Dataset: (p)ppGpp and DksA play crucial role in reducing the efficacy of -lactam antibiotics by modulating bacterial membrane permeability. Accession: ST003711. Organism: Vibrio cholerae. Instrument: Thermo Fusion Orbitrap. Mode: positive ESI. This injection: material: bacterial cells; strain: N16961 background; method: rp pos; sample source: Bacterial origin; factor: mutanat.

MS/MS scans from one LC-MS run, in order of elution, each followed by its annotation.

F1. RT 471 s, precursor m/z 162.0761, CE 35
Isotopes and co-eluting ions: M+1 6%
70.0655 | 11 (C4H8N+ loss of C2H4O4) / 73.0288 | 100 (C3H5O2+ loss of C3H7NO2) / 116.0712 | 22 (C5H10NO2+ loss of CH2O2) / 162.0766 | 4 (precursor)
-> The ion is C6H12NO4+. Confidence 0.99.

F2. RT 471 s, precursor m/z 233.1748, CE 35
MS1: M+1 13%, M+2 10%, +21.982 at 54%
56.0873 | 5 / 57.0339 | 100 (C3H5O+) / 59.0496 | 45 (C3H7O+) / 72.0446 | 6 / 81.0702 | 5 (C6H9+) / 103.0410 | 4 / 110.0004 | 5 / 141.0660 | 5 / 186.2243 | 5 / 215.1955 | 5
-> The ion is C12H25O4+. Confidence 0.98.
Candidates, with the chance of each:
C=CCOCC(C)OCC(C)OCC(C)O as [M+H]+: 0.05
Tetrapropylene glycol, CC(O)COC(C)COC(C)COC(C)CO as [M+H-H2O]+: 0.05
other: 0.90

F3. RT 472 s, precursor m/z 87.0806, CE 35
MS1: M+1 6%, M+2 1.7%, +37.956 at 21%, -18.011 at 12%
69.0701 | 100 (C5H9+ loss of H2O) / 72.9352 | 20 / 87.0808 | 34 (precursor)
-> The ion is C5H11O+. Confidence 0.92.
Candidates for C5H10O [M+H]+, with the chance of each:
Cyclopentanol, OC1CCCC1: 0.18
2-methyl-3-buten-2-ol, C=CC(C)(C)O: 0.05
2-Methyltetrahydrofuran, CC1CCCO1: 0.05
3-Methyl-3-buten-2-ol, (R)-, C=C(C)C(C)O: 0.03
other: 0.69

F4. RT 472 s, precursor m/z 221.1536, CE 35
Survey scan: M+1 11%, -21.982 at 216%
55.0545 | 35 (C4H7+) / 57.0702 | 100 (C4H9+) / 59.0494 | 28 (C3H7O+) / 67.0546 | 37 (C5H7+) / 79.0546 | 31 (C6H7+) / 81.0701 | 41 (C6H9+) / 91.0545 | 46 (C7H7+) / 107.0858 | 49 (C8H11+) / 109.1015 | 68 (C8H13+) / 111.0810 | 85 (C7H11O+) / 119.0859 | 45 (C9H11+) / 121.0653 | 30 (C8H9O+) / 133.1017 | 42 (C10H13+ loss of C4H8O2) / 137.0967 | 48 (C9H13O+ loss of C5H8O) / 153.0915 | 40 (C9H13O2+ loss of C5H8) / 165.0917 | 35 (C10H13O2+ loss of C4H8) / 175.1485 | 45 (C13H19+ loss of CH2O2) / 193.1591 | 70 (C13H21O+ loss of CO)
-> The ion is C14H21O2+. Confidence 1.00.

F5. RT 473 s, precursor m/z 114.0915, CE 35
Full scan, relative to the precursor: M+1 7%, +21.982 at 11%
55.0181 | 2 (C3H3O+ loss of C3H9N) / 55.0546 | 6 (C4H7+ loss of C2H5NO) / 58.0653 | 1 (C3H8N+ loss of C3H4O) / 68.0498 | 2 (C4H6N+ loss of C2H6O) / 69.0703 | 12 (C5H9+ loss of CH3NO) / 79.0547 | 15 (C6H7+ loss of H2O + NH3) / 86.0970 | 2 (C5H12N+ loss of CO) / 95.0494 | 2 / 96.0813 | 9 (C6H10N+ loss of H2O) / 97.0650 | 3 (C6H9O+ loss of NH3) / 114.0919 | 100 (precursor)
-> The ion is C6H12NO+. Confidence 1.00.

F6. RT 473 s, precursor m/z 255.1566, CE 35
55.0544 | 15 (C4H7+) / 57.0701 | 11 (C4H9+) / 63.9447 | 6 / 69.0701 | 19 (C5H9+) / 71.0859 | 6 (C5H11+) / 72.9092 | 6 / 81.0700 | 6 (C6H9+) / 83.0858 | 9 (C6H11+) / 95.0856 | 7 (C7H11+) / 97.0652 | 6 (C6H9O+) / 109.1015 | 7 (C8H13+) / 127.9685 | 6 / 158.1472 | 6 / 225.0426 | 5 / 255.1577 | 100 (precursor)
-> The ion is C12H24NaO4+. Another ion of the same compound would help confirm this. Confidence 0.96.

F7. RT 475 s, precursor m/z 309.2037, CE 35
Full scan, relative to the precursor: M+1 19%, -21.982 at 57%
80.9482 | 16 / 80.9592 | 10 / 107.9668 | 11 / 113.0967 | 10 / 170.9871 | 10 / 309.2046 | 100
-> No annotation.

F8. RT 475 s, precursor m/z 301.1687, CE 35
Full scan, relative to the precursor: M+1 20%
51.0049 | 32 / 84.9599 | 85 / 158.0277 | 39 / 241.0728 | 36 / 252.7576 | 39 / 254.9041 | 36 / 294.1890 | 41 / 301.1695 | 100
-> No confident match or formula.

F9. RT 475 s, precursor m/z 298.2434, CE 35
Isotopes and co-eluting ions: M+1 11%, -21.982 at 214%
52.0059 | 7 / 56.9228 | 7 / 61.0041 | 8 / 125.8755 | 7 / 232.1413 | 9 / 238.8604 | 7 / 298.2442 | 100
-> No annotation.

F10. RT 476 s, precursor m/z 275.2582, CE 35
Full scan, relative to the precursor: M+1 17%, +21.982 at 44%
57.0337 | 3 / 57.0702 | 41 (C4H9+) / 59.0495 | 100 (C3H7O+) / 69.0701 | 3 / 71.0859 | 43 (C5H11+) / 85.1016 | 35 (C6H13+) / 117.0915 | 4
-> C16H35O3+; most likely C16H34O3 as [M+H]+. No structure assigned. Confidence 0.99.
Candidates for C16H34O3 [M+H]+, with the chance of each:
1-(1-decoxypropan-2-yloxy)propan-2-ol, CCCCCCCCCCOCC(C)OCC(C)O: 0.11
CC(C)CCCC(C)CCOCC(C)OCC(C)O (in silico): 0.08
other: 0.81

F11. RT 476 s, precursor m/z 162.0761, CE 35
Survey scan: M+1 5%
70.0655 | 11 (C4H8N+ loss of C2H4O4) / 73.0288 | 100 (C3H5O2+ loss of C3H7NO2) / 116.0711 | 22 (C5H10NO2+ loss of CH2O2) / 162.0765 | 2 (precursor)
-> The ion is C6H12NO4+. Confidence 0.99.

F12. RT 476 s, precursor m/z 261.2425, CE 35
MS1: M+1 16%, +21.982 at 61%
57.0702 | 39 (C4H9+) / 59.0495 | 100 (C3H7O+) / 69.0701 | 3 / 71.0859 | 28 (C5H11+) / 83.0857 | 3 / 85.1016 | 19 (C6H13+) / 103.0758 | 30 (C5H11O2+) / 121.0863 | 2
-> C15H33O3+; most likely C15H32O3 as [M+H]+. No structure assigned. Likely class: Organooxygen compounds. Confidence 0.97.
Candidates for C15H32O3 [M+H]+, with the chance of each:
1-[2-(2-methoxyethoxy)ethoxy]decane, CCCCCCCCCCOCCOCCOC: 0.45
other: 0.55

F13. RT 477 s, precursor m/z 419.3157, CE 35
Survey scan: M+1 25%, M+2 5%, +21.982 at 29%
57.0703 | 29 (C4H9+) / 71.0859 | 55 (C5H11+) / 85.1017 | 28 (C6H13+) / 149.0239 | 100 (C8H5O3+) / 155.0341 | 4 / 219.0235 | 4 / 262.7922 | 4 / 284.8906 | 4
-> C26H43O4+ fits the precursor and fragments; [M+H]+ of C26H42O4. Structure not assigned.

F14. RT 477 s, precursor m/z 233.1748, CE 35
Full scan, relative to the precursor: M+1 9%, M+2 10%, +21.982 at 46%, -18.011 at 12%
57.0339 | 100 (C3H5O+) / 59.0495 | 35 (C3H7O+) / 60.9665 | 4 / 72.0447 | 6 / 73.8922 | 4 / 98.8864 | 4 / 115.0757 | 5 (C6H11O2+) / 141.0661 | 9 / 197.1071 | 4
-> The ion is C12H25O4+. Confidence 0.98.
Candidates, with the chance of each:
C=CCOCC(C)OCC(C)OCC(C)O as [M+H]+: 0.05
Tetrapropylene glycol, CC(O)COC(C)COC(C)COC(C)CO as [M+H-H2O]+: 0.05
other: 0.90

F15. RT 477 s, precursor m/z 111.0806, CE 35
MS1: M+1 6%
54.0112 | 13 / 55.0544 | 45 (C4H7+ loss of C3H4O) / 59.0315 | 13 / 62.9487 | 14 / 67.0545 | 25 (C5H7+ loss of C2H4O) / 69.0701 | 43 (C5H9+ loss of C2H2O) / 91.0545 | 25 / 93.0701 | 36 (C7H9+ loss of H2O) / 95.0494 | 21 (C6H7O+ loss of CH4) / 111.0810 | 100 (precursor)
-> The ion is C7H11O+. Confidence 1.00.

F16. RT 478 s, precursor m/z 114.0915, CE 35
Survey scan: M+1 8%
55.0181 | 2 (C3H3O+ loss of C3H9N) / 55.0545 | 6 (C4H7+ loss of C2H5NO) / 65.9001 | 1 / 67.0546 | 1 (C5H7+ loss of CH5NO) / 68.0498 | 3 (C4H6N+ loss of C2H6O) / 69.0702 | 11 (C5H9+ loss of CH3NO) / 79.0546 | 15 (C6H7+ loss of H2O + NH3) / 95.0494 | 1 / 96.0812 | 7 (C6H10N+ loss of H2O) / 97.0651 | 2 (C6H9O+ loss of NH3) / 114.0918 | 100 (precursor)
-> The ion is C6H12NO+. Confidence 1.00.

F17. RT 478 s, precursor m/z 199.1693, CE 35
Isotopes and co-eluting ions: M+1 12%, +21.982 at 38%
55.0546 | 12 (C4H7+) / 57.0700 | 3 / 67.0545 | 2 / 69.0703 | 100 (C5H9+) / 71.0494 | 3 / 74.0966 | 6 / 76.9534 | 3 / 81.0701 | 4 / 83.0857 | 5 (C6H11+) / 93.0703 | 2 / 104.9483 | 7 / 106.9640 | 4 / 111.1173 | 31 (C8H15+ loss of C4H8O2) / 120.9435 | 3 / 152.9695 | 3
-> The ion is C12H23O2+. Confidence 1.00.

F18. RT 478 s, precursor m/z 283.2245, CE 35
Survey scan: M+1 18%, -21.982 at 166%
57.0702 | 3 (C4H9+) / 69.0703 | 5 (C5H9+) / 71.0858 | 5 (C5H11+) / 80.9481 | 4 / 83.0857 | 7 (C6H11+) / 84.9599 | 3 / 100.8527 | 3 / 238.0131 | 3 / 283.2254 | 100 (precursor)
-> C15H32NaO3+; most likely C15H32O3 as [M+Na]+. No structure assigned. Likely class: Organooxygen compounds. Another ion of the same compound would help confirm this. Confidence 0.90.

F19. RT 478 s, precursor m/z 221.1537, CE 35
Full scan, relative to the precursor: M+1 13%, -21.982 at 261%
57.0703 | 100 (C4H9+) / 67.0545 | 45 (C5H7+) / 69.0702 | 42 (C5H9+) / 81.0701 | 74 (C6H9+) / 83.0859 | 34 (C6H11+) / 91.0546 | 37 (C7H7+) / 107.0859 | 49 (C8H11+) / 109.1017 | 84 (C8H13+) / 111.0810 | 85 (C7H11O+) / 119.0859 | 47 (C9H11+) / 121.0651 | 74 (C8H9O+) / 133.1015 | 36 (C10H13+ loss of C4H8O2) / 137.0964 | 66 (C9H13O+ loss of C5H8O) / 153.0916 | 41 (C9H13O2+ loss of C5H8) / 165.0915 | 45 (C10H13O2+ loss of C4H8) / 175.1490 | 44 (C13H19+ loss of CH2O2) / 193.1591 | 64 (C13H21O+ loss of CO) / 221.1544 | 33 (precursor)
-> The ion is C14H21O2+. Confidence 1.00.

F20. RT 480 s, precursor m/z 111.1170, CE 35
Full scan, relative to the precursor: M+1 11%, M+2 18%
53.0388 | 34 (C4H5+ loss of C4H10) / 55.0544 | 100 (C4H7+ loss of C4H8) / 56.9131 | 24 / 69.0701 | 87 (C5H9+ loss of C3H6) / 72.9788 | 30 / 93.0703 | 73
-> The ion is C8H15+. Confidence 1.00.

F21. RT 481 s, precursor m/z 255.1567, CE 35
55.0545 | 5 (C4H7+) / 57.0701 | 12 (C4H9+) / 67.0544 | 5 (C5H7+) / 69.0701 | 11 (C5H9+) / 81.0701 | 9 (C6H9+) / 83.0860 | 8 (C6H11+) / 93.0704 | 5 (C7H9+) / 95.0860 | 6 (C7H11+) / 105.0338 | 7 / 143.1191 | 5 / 255.1575 | 100 (precursor)
-> The ion is C12H24NaO4+. Another ion of the same compound would help confirm this. Confidence 0.96.

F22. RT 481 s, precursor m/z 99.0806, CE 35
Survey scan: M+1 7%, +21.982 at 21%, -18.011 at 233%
53.0388 | 36 (C4H5+ loss of C2H6O) / 79.0545 | 89 / 81.0702 | 100 (C6H9+ loss of H2O) / 86.9551 | 24 / 99.0807 | 82 (precursor) / 99.0842 | 23
-> C6H11O+; most likely C6H10O as [M+H]+. No structure assigned. Confidence 0.97.
Candidates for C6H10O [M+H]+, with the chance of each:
Methylpentynol, C#CC(C)(O)CC: 0.17
Cyclohexanone, O=C1CCCCC1: 0.06
1-cyclobutylethanone, CC(=O)C1CCC1: 0.05
other: 0.72

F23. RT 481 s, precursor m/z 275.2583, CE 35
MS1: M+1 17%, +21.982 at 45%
57.0702 | 42 (C4H9+) / 59.0495 | 100 (C3H7O+) / 69.0701 | 3 / 71.0859 | 41 (C5H11+) / 85.1016 | 37 (C6H13+) / 117.0916 | 4
-> C16H35O3+; most likely C16H34O3 as [M+H]+. No structure assigned. Confidence 0.99.
Candidates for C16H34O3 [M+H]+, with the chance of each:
1-(1-decoxypropan-2-yloxy)propan-2-ol, CCCCCCCCCCOCC(C)OCC(C)O: 0.11
CC(C)CCCC(C)CCOCC(C)OCC(C)O (in silico): 0.08
other: 0.81

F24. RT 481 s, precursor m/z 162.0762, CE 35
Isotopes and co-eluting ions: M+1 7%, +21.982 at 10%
70.0655 | 12 (C4H8N+ loss of C2H4O4) / 73.0288 | 100 (C3H5O2+ loss of C3H7NO2) / 116.0712 | 22 (C5H10NO2+ loss of CH2O2) / 162.0765 | 3 (precursor)
-> The ion is C6H12NO4+. Confidence 0.99.

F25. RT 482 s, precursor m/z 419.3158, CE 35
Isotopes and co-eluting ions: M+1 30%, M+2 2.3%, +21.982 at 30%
53.9010 | 3 / 53.9102 | 3 / 57.0702 | 23 (C4H9+) / 71.0859 | 62 (C5H11+) / 85.1016 | 34 (C6H13+) / 85.9653 | 3 / 133.1527 | 3 / 149.0239 | 100 (C8H5O3+) / 164.9819 | 4 / 167.0345 | 5 (C8H7O4+) / 382.9438 | 4
-> Best formula C26H42O4 as [M+H]+; not identified further.

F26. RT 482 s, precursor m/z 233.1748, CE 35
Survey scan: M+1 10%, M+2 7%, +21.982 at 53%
57.0339 | 100 (C3H5O+) / 59.0495 | 32 (C3H7O+) / 69.0702 | 4 / 81.0702 | 5 (C6H9+) / 88.9957 | 4 / 107.0902 | 5 / 115.0758 | 6 (C6H11O2+) / 121.1078 | 4 / 178.0049 | 4
-> The ion is C12H25O4+. Confidence 0.98.
Candidates, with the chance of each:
C=CCOCC(C)OCC(C)OCC(C)O as [M+H]+: 0.05
Tetrapropylene glycol, CC(O)COC(C)COC(C)COC(C)CO as [M+H-H2O]+: 0.05
other: 0.90

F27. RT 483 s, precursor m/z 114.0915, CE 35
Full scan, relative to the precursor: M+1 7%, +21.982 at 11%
55.0181 | 2 (C3H3O+ loss of C3H9N) / 55.0545 | 5 (C4H7+ loss of C2H5NO) / 67.0545 | 3 (C5H7+ loss of CH5NO) / 68.0498 | 1 (C4H6N+ loss of C2H6O) / 69.0703 | 13 (C5H9+ loss of CH3NO) / 72.0809 | 1 (C4H10N+ loss of C2H2O) / 79.0547 | 15 (C6H7+ loss of H2O + NH3) / 86.0607 | 1 (C4H8NO+ loss of C2H4) / 86.0967 | 1 (C5H12N+ loss of CO) / 96.0812 | 8 (C6H10N+ loss of H2O) / 97.0652 | 3 (C6H9O+ loss of NH3) / 114.0919 | 100 (precursor)
-> The ion is C6H12NO+. Confidence 1.00.

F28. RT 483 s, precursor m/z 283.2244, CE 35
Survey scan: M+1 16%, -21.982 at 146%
55.0545 | 4 (C4H7+) / 57.0702 | 3 (C4H9+) / 69.0702 | 4 (C5H9+) / 80.9482 | 3 / 81.0702 | 3 (C6H9+) / 83.0858 | 5 (C6H11+) / 95.0859 | 4 (C7H11+) / 114.9616 | 4 / 187.0790 | 3 / 204.1978 | 3 / 240.2416 | 3 / 283.2255 | 100 (precursor)
-> C15H32NaO3+; most likely C15H32O3 as [M+Na]+. No structure assigned. Likely class: Organooxygen compounds. Another ion of the same compound would help confirm this. Confidence 0.90.

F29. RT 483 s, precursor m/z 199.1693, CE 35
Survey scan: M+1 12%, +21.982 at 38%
55.0546 | 15 (C4H7+) / 57.0701 | 3 / 58.9429 | 4 / 67.0546 | 2 / 69.0703 | 100 (C5H9+) / 71.0494 | 3 / 74.0968 | 11 / 75.9455 | 3 / 83.0858 | 7 (C6H11+) / 97.1015 | 2 / 100.0759 | 2 / 104.9486 | 10 / 106.9641 | 7 / 111.1173 | 33 (C8H15+ loss of C4H8O2) / 134.9589 | 2 / 152.9694 | 3
-> The ion is C12H23O2+. Confidence 1.00.
